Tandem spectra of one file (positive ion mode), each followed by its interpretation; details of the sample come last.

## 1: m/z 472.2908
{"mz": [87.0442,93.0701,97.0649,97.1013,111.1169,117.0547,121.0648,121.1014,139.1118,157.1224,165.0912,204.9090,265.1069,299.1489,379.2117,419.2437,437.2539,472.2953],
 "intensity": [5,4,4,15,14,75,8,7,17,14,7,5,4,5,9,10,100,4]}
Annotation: Likely formula C24H38O8 ([M+NH4]+, ion C24H42NO8+). (p = 0.96). RT 9.6 min.
Peak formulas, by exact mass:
472.2953 C24H42NO8+ (precursor)
437.2539 C24H37O7+ (H2O + NH3 lost)
419.2437 C24H35O6+ (2 H2O + NH3 lost)
379.2117 C21H31O6+ (C3H11NO2 lost)
299.1489 C15H23O6+ (C9H19NO2 lost)
165.0912 C10H13O2+
157.1224 C9H17O2+
139.1118 C9H15O+
121.1014 C9H13+
121.0648 C8H9O+
117.0547 C5H9O3+
111.1169 C8H15+
97.1013 C7H13+
97.0649 C6H9O+
87.0442 C4H7O2+

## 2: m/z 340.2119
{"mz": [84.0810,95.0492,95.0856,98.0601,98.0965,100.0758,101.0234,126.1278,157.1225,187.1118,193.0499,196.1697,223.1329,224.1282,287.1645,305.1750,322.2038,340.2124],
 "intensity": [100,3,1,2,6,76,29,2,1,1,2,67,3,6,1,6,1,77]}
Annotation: Ion formula C18H30NO5+; adduct and structure open. (p = 0.91). RT 9.6 min.
Peak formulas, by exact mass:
340.2124 C18H30NO5+ (precursor)
305.1750 C18H25O4+ (H2O + NH3 lost)
224.1282 C12H18NO3+ (C6H12O2 lost)
196.1697 C12H22NO+ (C6H8O4 lost)
101.0234 C4H5O3+

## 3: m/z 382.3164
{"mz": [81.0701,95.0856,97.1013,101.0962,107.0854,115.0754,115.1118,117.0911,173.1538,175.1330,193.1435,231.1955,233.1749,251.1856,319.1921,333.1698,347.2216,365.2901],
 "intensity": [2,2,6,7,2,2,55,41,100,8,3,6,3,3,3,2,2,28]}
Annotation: Likely formula C19H40O6 ([M+NH4]+, ion C19H44NO6+). Likely class: Organooxygen compounds. (p = 0.98). RT 9.6 min.
Peak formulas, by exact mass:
365.2901 C19H41O6+ (NH3 lost)
175.1330 C9H19O3+
173.1538 C10H21O2+
117.0911 C6H13O2+
115.1118 C7H15O+
101.0962 C6H13O+
97.1013 C7H13+

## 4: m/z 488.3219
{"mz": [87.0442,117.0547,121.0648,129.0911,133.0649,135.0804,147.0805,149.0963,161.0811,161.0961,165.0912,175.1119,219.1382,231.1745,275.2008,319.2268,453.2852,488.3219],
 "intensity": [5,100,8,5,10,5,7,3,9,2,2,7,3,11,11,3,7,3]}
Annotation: Likely formula C25H42O8 ([M+NH4]+, ion C25H46NO8+). (p = 0.97). RT 9.6 min.
Peak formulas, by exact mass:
488.3219 C25H46NO8+ (precursor)
453.2852 C25H41O7+ (H2O + NH3 lost)
231.1745 C16H23O+
175.1119 C12H15O+
161.0811 C7H13O4+
147.0805 C10H11O+
135.0804 C9H11O+
133.0649 C9H9O+
129.0911 C7H13O2+
121.0648 C8H9O+
117.0547 C5H9O3+
87.0442 C4H7O2+

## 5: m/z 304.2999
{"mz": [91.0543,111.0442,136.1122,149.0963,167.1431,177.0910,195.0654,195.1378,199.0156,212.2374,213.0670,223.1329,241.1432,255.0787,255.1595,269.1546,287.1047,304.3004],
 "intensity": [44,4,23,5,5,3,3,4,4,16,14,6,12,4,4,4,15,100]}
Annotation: Ion formula C21H38N+; adduct and structure open. (p = 0.98). RT 9.6 min.
Peak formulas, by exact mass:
304.3004 C21H38N+ (precursor)
212.2374 C14H30N+ (C7H8 lost)
136.1122 C9H14N+ (C12H24 lost)
91.0543 C7H7+

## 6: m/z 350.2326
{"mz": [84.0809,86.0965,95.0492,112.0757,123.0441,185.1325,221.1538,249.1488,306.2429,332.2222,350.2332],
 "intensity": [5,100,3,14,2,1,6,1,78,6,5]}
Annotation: Ion formula C20H32NO4+; adduct and structure open. (p = 1.00). RT 9.6 min.
Peak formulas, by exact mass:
350.2332 C20H32NO4+ (precursor)
332.2222 C20H30NO3+ (H2O lost)
306.2429 C19H32NO2+ (CO2 lost)
221.1538 C14H21O2+ (C6H11NO2 lost)
112.0757 C6H10NO+
86.0965 C5H12N+
84.0809 C5H10N+

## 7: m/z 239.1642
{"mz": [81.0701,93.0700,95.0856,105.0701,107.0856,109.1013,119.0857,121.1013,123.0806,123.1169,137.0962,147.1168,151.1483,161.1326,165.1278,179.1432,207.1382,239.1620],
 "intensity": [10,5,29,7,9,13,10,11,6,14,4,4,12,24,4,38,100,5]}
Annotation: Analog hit: Methyl jasmonate | CCC=CCC1C(=O)CCC1CC(=O)OC | [M+H]+ | delta +14.0157 | +CH2. 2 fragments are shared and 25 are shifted. That gives C14H22O3 ([M+H]+). Likely change: one more CH2 (methylated form or homolog). The formula is firmer than the structure. RT 9.6 min.
Peak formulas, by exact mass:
239.1620 C14H23O3+ (precursor)
207.1382 C13H19O2+ (CH4O lost)
179.1432 C12H19O+ (C2H4O2 lost)
165.1278 C11H17O+ (C3H6O2 lost)
161.1326 C12H17+ (C2H6O3 lost)
147.1168 C11H15+ (C3H8O3 lost)
137.0962 C9H13O+ (C5H10O2 lost)
123.1169 C9H15+ (C5H8O3 lost)
123.0806 C8H11O+ (C6H12O2 lost)
121.1013 C9H13+ (C5H10O3 lost)
119.0857 C9H11+ (C5H12O3 lost)
109.1013 C8H13+ (C6H10O3 lost)
107.0856 C8H11+ (C6H12O3 lost)
105.0701 C8H9+ (C6H14O3 lost)
95.0856 C7H11+ (C7H12O3 lost)
93.0700 C7H9+ (C7H14O3 lost)
81.0701 C6H9+ (C8H14O3 lost)

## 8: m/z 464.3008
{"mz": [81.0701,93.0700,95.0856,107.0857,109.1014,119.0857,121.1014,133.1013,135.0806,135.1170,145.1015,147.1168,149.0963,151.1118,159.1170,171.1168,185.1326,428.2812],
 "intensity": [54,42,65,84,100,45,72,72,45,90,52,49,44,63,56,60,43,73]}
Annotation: Ion formula C26H42NO6+; adduct and structure open. (p = 1.00). RT 9.6 min.
Peak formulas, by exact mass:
428.2812 C26H38NO4+ (2 H2O lost)
185.1326 C14H17+
171.1168 C13H15+
159.1170 C12H15+
151.1118 C10H15O+
149.0963 C10H13O+
147.1168 C11H15+
145.1015 C11H13+
135.1170 C10H15+
135.0806 C9H11O+
133.1013 C10H13+
121.1014 C9H13+
119.0857 C9H11+
109.1014 C8H13+
107.0857 C8H11+
95.0856 C7H11+
93.0700 C7H9+
81.0701 C6H9+

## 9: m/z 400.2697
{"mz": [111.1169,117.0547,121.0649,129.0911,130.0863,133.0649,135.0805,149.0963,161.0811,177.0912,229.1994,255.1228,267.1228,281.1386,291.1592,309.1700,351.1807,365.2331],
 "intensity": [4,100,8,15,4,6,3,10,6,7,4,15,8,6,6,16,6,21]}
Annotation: Likely formula C21H34O6 ([M+NH4]+, ion C21H38NO6+). (p = 0.94). RT 9.6 min.
Peak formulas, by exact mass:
365.2331 C21H33O5+ (H2O + NH3 lost)
255.1228 C13H19O5+ (C8H19NO lost)
177.0912 C11H13O2+
161.0811 C7H13O4+
149.0963 C10H13O+
133.0649 C9H9O+
129.0911 C7H13O2+
121.0649 C8H9O+
117.0547 C5H9O3+
111.1169 C8H15+

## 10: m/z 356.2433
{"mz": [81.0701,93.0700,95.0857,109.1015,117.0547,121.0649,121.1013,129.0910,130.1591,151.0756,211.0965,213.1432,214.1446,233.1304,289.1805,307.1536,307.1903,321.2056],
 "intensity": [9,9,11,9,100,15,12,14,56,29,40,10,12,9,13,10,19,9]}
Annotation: Ion formula C19H34NO5+; adduct and structure open. (p = 0.99). RT 9.7 min.
Peak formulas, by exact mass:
321.2056 C19H29O4+ (H2O + NH3 lost)
307.1903 C18H27O4+ (CH7NO lost)
289.1805 C18H25O3+ (CH9NO2 lost)
214.1446 C11H20NO3+ (C8H14O2 lost)
211.0965 C11H15O4+ (C8H19NO lost)
151.0756 C9H11O2+
129.0910 C7H13O2+
121.1013 C9H13+
121.0649 C8H9O+
117.0547 C5H9O3+
109.1015 C8H13+
95.0857 C7H11+
93.0700 C7H9+
81.0701 C6H9+

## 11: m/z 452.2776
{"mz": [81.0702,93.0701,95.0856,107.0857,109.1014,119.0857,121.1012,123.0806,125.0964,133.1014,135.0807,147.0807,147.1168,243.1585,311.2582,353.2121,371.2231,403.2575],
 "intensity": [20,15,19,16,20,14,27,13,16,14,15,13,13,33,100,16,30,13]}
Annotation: [M+H]+ of LPE 16:1, C21H42NO7P (rule-based lipid annotation). Double-bond position and branching are not determined. RT 9.7 min.
Peak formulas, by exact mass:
371.2231 C19H34NO4P+•
353.2121 C19H32NO3P+•
311.2582 C19H35O3+ (C2H8NO4P lost)
243.1585 C13H23O4+
147.1168 C11H15+
147.0807 C10H11O+
135.0807 C9H11O+
133.1014 C10H13+
125.0964 C8H13O+
123.0806 C8H11O+
121.1012 C9H13+
119.0857 C9H11+
109.1014 C8H13+
107.0857 C8H11+
95.0856 C7H11+
93.0701 C7H9+
81.0702 C6H9+

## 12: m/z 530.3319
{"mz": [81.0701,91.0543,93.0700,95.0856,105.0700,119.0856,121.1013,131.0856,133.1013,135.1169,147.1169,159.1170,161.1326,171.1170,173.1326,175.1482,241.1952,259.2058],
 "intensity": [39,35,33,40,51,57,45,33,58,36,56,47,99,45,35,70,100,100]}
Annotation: Likely formula C27H44O9 ([M+NH4]+, ion C27H48NO9+). (p = 0.97). RT 9.7 min.
Peak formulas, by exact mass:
259.2058 C18H27O+
241.1952 C18H25+
175.1482 C13H19+
173.1326 C13H17+
171.1170 C13H15+
161.1326 C12H17+
159.1170 C12H15+
147.1169 C11H15+
135.1169 C10H15+
133.1013 C10H13+
131.0856 C10H11+
121.1013 C9H13+
119.0856 C9H11+
105.0700 C8H9+
95.0856 C7H11+
93.0700 C7H9+
91.0543 C7H7+
81.0701 C6H9+

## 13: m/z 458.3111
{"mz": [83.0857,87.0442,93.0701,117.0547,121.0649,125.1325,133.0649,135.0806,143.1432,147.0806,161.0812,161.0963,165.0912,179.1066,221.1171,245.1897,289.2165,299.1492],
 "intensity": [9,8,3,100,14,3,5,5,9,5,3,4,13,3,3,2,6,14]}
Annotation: Likely formula C24H40O7 ([M+NH4]+, ion C24H44NO7+). (p = 0.98). RT 9.7 min.
Peak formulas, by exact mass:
299.1492 C15H23O6+ (C9H21NO lost)
165.0912 C10H13O2+
147.0806 C10H11O+
143.1432 C9H19O+
135.0806 C9H11O+
133.0649 C9H9O+
121.0649 C8H9O+
117.0547 C5H9O3+
87.0442 C4H7O2+
83.0857 C6H11+

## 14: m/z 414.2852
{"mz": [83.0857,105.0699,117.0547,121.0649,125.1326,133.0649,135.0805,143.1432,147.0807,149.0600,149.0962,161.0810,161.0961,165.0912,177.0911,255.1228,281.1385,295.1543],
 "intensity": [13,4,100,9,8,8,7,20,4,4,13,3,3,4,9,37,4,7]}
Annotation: Likely formula C22H36O6 ([M+NH4]+, ion C22H40NO6+). (p = 0.99). RT 9.7 min.
Peak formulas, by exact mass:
255.1228 C13H19O5+ (C9H21NO lost)
177.0911 C11H13O2+
149.0962 C10H13O+
147.0807 C10H11O+
143.1432 C9H19O+
135.0805 C9H11O+
133.0649 C9H9O+
125.1326 C9H17+
121.0649 C8H9O+
117.0547 C5H9O3+
105.0699 C8H9+
83.0857 C6H11+

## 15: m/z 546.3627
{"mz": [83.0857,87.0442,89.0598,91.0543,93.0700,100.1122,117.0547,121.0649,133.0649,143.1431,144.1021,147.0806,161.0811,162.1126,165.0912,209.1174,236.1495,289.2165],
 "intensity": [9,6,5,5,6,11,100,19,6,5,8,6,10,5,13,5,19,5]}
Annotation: Likely formula C28H48O9 ([M+NH4]+, ion C28H52NO9+). (p = 0.91). RT 9.7 min.
Peak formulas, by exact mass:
289.2165 C19H29O2+
236.1495 C10H22NO5+
209.1174 C12H17O3+
165.0912 C10H13O2+
162.1126 C7H16NO3+
161.0811 C7H13O4+
147.0806 C10H11O+
143.1431 C9H19O+
133.0649 C9H9O+
121.0649 C8H9O+
117.0547 C5H9O3+
93.0700 C7H9+
91.0543 C7H7+
89.0598 C4H9O2+
87.0442 C4H7O2+
83.0857 C6H11+

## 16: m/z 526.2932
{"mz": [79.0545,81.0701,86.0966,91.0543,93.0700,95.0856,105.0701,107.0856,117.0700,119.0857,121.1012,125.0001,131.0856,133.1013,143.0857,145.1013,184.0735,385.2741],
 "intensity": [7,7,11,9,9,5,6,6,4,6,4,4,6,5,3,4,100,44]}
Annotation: Ion formula C27H45NO7P+; adduct and structure open. Likely class: Glycerophospholipids. (p = 0.99). RT 9.8 min.
Peak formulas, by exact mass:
385.2741 C25H37O3+ (C2H8NO4P lost)
184.0735 C5H15NO4P+
145.1013 C11H13+
133.1013 C10H13+
131.0856 C10H11+
125.0001 C2H6O4P+
119.0857 C9H11+
107.0856 C8H11+
105.0701 C8H9+
95.0856 C7H11+
93.0700 C7H9+
91.0543 C7H7+
86.0966 C5H12N+
81.0701 C6H9+
79.0545 C6H7+

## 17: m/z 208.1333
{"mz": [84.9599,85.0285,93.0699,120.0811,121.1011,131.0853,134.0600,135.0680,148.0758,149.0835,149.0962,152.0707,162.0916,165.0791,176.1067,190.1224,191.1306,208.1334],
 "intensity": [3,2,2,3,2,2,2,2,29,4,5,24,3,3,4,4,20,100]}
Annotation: Ion formula C12H18NO2+; adduct and structure open. (p = 0.98). RT 9.8 min.
Peak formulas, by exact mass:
208.1334 C12H18NO2+ (precursor)
191.1306 C12H17NO+•
190.1224 C12H16NO+ (H2O lost)
176.1067 C11H14NO+ (CH4O lost)
165.0791 C9H11NO2+•
162.0916 C10H12NO+ (C2H6O lost)
152.0707 C8H10NO2+ (C4H8 lost)
149.0962 C10H13O+ (C2H5NO lost)
149.0835 C9H11NO+•
148.0758 C9H10NO+ (C3H8O lost)
134.0600 C8H8NO+ (C4H10O lost)
131.0853 C10H11+ (C2H7NO2 lost)
121.1011 C9H13+ (C3H5NO2 lost)
120.0811 C8H10N+ (C4H8O2 lost)
93.0699 C7H9+ (C5H9NO2 lost)
85.0285 C4H5O2+ (C8H13N lost)

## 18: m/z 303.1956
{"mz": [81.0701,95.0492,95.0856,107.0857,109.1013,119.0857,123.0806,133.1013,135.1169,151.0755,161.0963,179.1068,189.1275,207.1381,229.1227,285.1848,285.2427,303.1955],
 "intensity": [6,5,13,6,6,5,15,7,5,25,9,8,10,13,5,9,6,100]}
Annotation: Ion formula C19H27O3+; adduct and structure open. (p = 1.00). RT 9.8 min.
Peak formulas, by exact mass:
303.1955 C19H27O3+ (precursor)
285.1848 C19H25O2+ (H2O lost)
229.1227 C15H17O2+ (C4H10O lost)
207.1381 C13H19O2+ (C6H8O lost)
189.1275 C13H17O+ (C6H10O2 lost)
179.1068 C11H15O2+ (C8H12O lost)
161.0963 C11H13O+ (C8H14O2 lost)
151.0755 C9H11O2+ (C10H16O lost)
135.1169 C10H15+ (C9H12O3 lost)
133.1013 C10H13+ (C9H14O3 lost)
123.0806 C8H11O+ (C11H16O2 lost)
119.0857 C9H11+ (C10H16O3 lost)
109.1013 C8H13+ (C11H14O3 lost)
107.0857 C8H11+ (C11H16O3 lost)
95.0856 C7H11+
95.0492 C6H7O+
81.0701 C6H9+

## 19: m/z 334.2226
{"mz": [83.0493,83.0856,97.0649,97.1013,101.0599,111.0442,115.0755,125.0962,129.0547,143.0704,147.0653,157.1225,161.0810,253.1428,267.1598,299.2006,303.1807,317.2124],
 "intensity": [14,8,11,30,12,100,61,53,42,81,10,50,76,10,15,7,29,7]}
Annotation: Likely formula C16H28O6 ([M+NH4]+, ion C16H32NO6+). Likely class: Fatty Acyls. (p = 1.00). RT 9.9 min.
Peak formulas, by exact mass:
303.1807 C15H27O6+ (CH5N lost)
267.1598 C15H23O4+ (CH9NO2 lost)
253.1428 C14H21O4+ (C2H11NO2 lost)
161.0810 C7H13O4+ (C9H19NO2 lost)
157.1225 C9H17O2+ (C7H15NO4 lost)
147.0653 C6H11O4+ (C10H21NO2 lost)
143.0704 C7H11O3+ (C9H21NO3 lost)
129.0547 C6H9O3+
125.0962 C8H13O+
115.0755 C6H11O2+
111.0442 C6H7O2+
101.0599 C5H9O2+
97.1013 C7H13+
97.0649 C6H9O+
83.0856 C6H11+
83.0493 C5H7O+

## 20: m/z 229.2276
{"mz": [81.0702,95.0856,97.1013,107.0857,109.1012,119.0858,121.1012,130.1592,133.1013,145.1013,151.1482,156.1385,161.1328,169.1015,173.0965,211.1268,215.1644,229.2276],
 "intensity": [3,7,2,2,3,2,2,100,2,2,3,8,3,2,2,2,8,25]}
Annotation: Likely formula C13H28N2O ([M+H]+, ion C13H29N2O+). (p = 0.92). RT 9.9 min.
Peak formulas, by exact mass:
229.2276 C13H29N2O+ (precursor)
156.1385 C9H18NO+ (C4H11N lost)
130.1592 C8H20N+ (C5H9NO lost)
95.0856 C7H11+ (C6H18N2O lost)
Chance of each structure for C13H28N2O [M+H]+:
1,1,3-tributylurea, CCCCNC(=O)N(CCCC)CCCC 21%
other 79%

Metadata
Source given for the study: Ocean Environmental Samples
MS platform: Q Exactive
Sample: method: Q Exactive LC-MS
Title: 220420 PlumesBlooms EnvMetabOrbi
